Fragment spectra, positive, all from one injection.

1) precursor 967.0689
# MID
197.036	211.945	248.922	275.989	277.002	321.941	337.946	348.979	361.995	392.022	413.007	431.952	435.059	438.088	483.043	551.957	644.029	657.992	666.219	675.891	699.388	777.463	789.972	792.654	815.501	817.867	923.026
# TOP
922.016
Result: No annotation. tR 1.3 min.

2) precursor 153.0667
# LOW
108.044 [C6H6NO+ loss of CH3NO]	110.061 [C6H8NO+ loss of HNCO]	117.053	122.024 [C6H4NO2+ loss of CH5N]	124.999	125.059	128.982	133.930	134.991	136.988	146.032	148.998
# MID
136.040 [C7H6NO2+ loss of NH3]
# TOP
153.066 [precursor]
Result: Ion C7H9N2O2+, likely [M+H]+ of C7H8N2O2; structure open. Estimated probability 0.95. tR 0.8 min.
Ranked candidates for C7H8N2O2 [M+H]+: N1-Methyl-4-pyridone-3-carboxamide, Cn1ccc(=O)c(C(N)=O)c1 0.22; N1-Methyl-2-pyridone-5-carboxamide, Cn1cc(C(N)=O)ccc1=O 0.03; not listed 0.75

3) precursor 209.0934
# LOW
80.993	87.944	118.944	141.849	151.062	180.013
# MID
88.041	99.004	118.066 [C8H8N+ loss of C2H5NO3]	120.047	132.045 [C8H6NO+ loss of C2H7NO2]	137.079	147.065	148.974	150.054	153.089	163.098	164.071 [C9H10NO2+ loss of CH3NO]	165.005	174.057	175.058	192.014	193.071
# HIGH
94.065 [C6H8N+ (piece *c1ccccc1N)]	136.076 [C8H10NO+ (piece *CC(=O)c1ccccc1N)]	209.094 [precursor]
# TOP
146.060 [C9H8NO+ loss of CH5NO2]	192.067 [C10H10NO3+ loss of NH3]
Result: Kynurenine, Nc1ccccc1C(=O)CC(N)C(=O)O; C10H12N2O3, [M+H]+. No standard was run. Likely class: Organooxygen compounds. Estimated probability 0.92. tR 0.9 min.
Ranked candidates for C10H12N2O3 [M+H]+: Kynurenine, Nc1ccccc1C(=O)CC(N)C(=O)O 0.92; not listed 0.08

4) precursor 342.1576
# LOW
81.043	111.072	112.079	116.076	118.066	164.072	169.073	170.084	188.069	202.054	206.100	241.114	245.009	264.024	277.044	296.114	307.128	319.030	326.146	340.101
# MID
83.061 [C4H7N2+]	138.071	156.076	159.093 [C10H11N2+]	296.153 [C16H18N5O+ loss of CH2O2]	324.148 [C17H18N5O2+ loss of H2O]
# TOP
110.072 [C5H8N3+]	342.158 [precursor]
Result: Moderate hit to His Trp from METLIN, NC(Cc1c[nH]cn1)C(=O)NC(Cc1c[nH]c2ccccc12)C(=O)O; C17H19N5O3 as [M+H]+. The formula is firmer than the structure. Belongs to Organic acids and derivatives / Carboxylic acids and derivatives. tR 1.4 min.

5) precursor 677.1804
# LOW
262.044
# MID
152.073 [C8H10NO2+]	351.089
# HIGH
174.054 [C8H9NNaO2+]
# TOP
350.086
Result: Composition C28H34N2NaO16+; not identified further. Likely class: Organooxygen compounds. Estimated probability 0.92. tR 0.7 min.

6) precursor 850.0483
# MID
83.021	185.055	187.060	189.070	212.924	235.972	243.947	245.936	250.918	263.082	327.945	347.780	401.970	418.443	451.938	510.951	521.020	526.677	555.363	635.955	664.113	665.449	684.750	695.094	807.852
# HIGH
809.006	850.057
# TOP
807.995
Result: Unassigned. tR 1.0 min.

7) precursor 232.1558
# LOW
86.033	107.894	125.991	127.037	128.957	131.931	132.105	141.054	155.044	158.966	171.064	176.974	181.037	186.019	186.123	187.099	190.056	191.068	192.941	195.030	205.041	208.139	208.981	213.088	217.112
# MID
173.081 [C8H13O4+ loss of C3H9N]
# HIGH
85.029 [C4H5O2+]
# TOP
232.156 [precursor]
Result: Composition C11H22NO4+; not identified further. Estimated probability 0.99. tR 1.5 min.

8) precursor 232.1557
# LOW
82.944	86.098	94.069	139.077	143.984	145.103	147.081	152.071 [C8H10NO2+ loss of C3H12O2]	169.077	171.028	171.088	173.891	174.090	181.038	187.083	203.055	207.948	209.976	213.075	214.040	216.048	222.073	226.011
# MID
84.959	173.081 [C8H13O4+ loss of C3H9N]	174.050
# TOP
85.029 [C4H5O2+]	232.156 [precursor]
Result: acylcarnitine; CAR 4:0; C11H21NO4; [M+H]+. tR 1.5 min.

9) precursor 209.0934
# MID
80.995	83.087	84.958	91.055 [C7H7+]	99.008 [C4H3O3+]	105.952	116.056	144.960	147.058	148.027	150.060	163.034	163.088 [C9H11N2O+ loss of CH2O2]	164.071 [C9H10NO2+ loss of CH3NO]	164.090	165.094	169.053	191.945
# HIGH
118.064	120.046	132.046 [C8H6NO+ loss of C2H7NO2]	174.056 [C10H8NO2+ loss of H2O + NH3]	193.070
# TOP
94.067 [C6H8N+]	136.077 [C8H10NO+ loss of C2H3NO2]	146.060 [C9H8NO+ loss of CH5NO2]	192.067 [C10H10NO3+ loss of NH3]	209.096
Result: Formula C10H12N2O3, ion [M+H]+. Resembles Kynurenine (Nc1ccccc1C(=O)CC(N)C(=O)O) but not peak for peak; possibly an isomer. Belongs to Organic oxygen compounds > Organooxygen compounds. tR 0.9 min.

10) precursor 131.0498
# LOW
105.044
# MID
77.041	85.066	86.095	91.038	104.060
# HIGH
84.961
# TOP
103.055 [C8H7+ loss of CO]	131.049 [precursor]
Result: Composition C9H7O+; not identified further. Estimated probability 1.00. tR 1.1 min.
Ranked candidates for C9H8O2 [M+H-H2O]+: Cinnamic acid, O=C(O)C=Cc1ccccc1 0.30; not listed 0.70

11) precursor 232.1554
# LOW
86.031	86.095	142.090	144.102 [C7H14NO2+ loss of C4H8O2]	145.015	152.073 [C8H10NO2+ loss of C3H12O2]	174.086	175.063	187.149	188.078
# MID
173.081 [C8H13O4+ loss of C3H9N]	174.054
# TOP
85.029 [C4H5O2+]	232.155 [precursor]
Result: Lipid: CAR 4:0 (C11H21NO4, [M+H]+). tR 1.5 min.

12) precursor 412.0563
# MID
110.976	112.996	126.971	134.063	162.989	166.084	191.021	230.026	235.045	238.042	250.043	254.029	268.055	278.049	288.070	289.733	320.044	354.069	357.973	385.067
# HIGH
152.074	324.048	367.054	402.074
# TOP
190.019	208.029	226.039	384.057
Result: Unassigned. tR 1.3 min.

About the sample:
Species: Homo sapiens
MS platform: maXis 4G
Preparation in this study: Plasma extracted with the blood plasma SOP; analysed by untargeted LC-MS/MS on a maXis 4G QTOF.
Material: blood plasma
Clinical group: healthy
Study: Nobel twin study blood plasma
